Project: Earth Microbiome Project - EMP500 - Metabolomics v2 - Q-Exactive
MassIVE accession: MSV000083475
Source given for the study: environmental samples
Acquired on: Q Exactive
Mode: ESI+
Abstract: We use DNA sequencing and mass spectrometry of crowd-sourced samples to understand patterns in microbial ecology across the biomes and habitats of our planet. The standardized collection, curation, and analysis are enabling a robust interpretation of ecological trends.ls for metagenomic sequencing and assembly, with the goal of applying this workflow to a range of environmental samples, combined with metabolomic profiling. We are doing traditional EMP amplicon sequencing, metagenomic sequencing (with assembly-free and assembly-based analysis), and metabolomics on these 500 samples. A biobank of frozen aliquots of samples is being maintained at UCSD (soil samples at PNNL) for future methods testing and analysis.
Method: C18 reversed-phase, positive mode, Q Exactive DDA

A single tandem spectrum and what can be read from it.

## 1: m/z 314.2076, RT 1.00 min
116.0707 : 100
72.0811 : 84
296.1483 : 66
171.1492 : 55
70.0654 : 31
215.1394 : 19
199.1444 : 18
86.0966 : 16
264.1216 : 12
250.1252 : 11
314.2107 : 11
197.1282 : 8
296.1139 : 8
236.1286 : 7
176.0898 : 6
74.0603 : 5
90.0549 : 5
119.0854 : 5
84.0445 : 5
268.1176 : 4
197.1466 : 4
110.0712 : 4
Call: C15H28N3O4+; most likely C15H27N3O4 as [M+H]+. No structure assigned.
Candidates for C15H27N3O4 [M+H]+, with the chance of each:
- Val-Val-Pro, CC(C)C(N)C(=O)NC(C(=O)N1CCCC1C(=O)O)C(C)C, p=0.44
- not listed, p=0.56
Peak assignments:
- m/z 314.2107 C15H28N3O4+ (precursor)
- m/z 236.1286 C13H18NO3+ (C2H10N2O lost)
- m/z 215.1394 C10H19N2O3+ (C5H9NO lost)
- m/z 199.1444 C10H19N2O2+
- m/z 197.1282 C10H17N2O2+
- m/z 171.1492 C9H19N2O+
- m/z 119.0854 C9H11+
- m/z 116.0707 C5H10NO2+
- m/z 90.0549 C3H8NO2+
- m/z 86.0966 C5H12N+
- m/z 84.0445 C4H6NO+
- m/z 74.0603 C3H8NO+
- m/z 72.0811 C4H10N+
- m/z 70.0654 C4H8N+
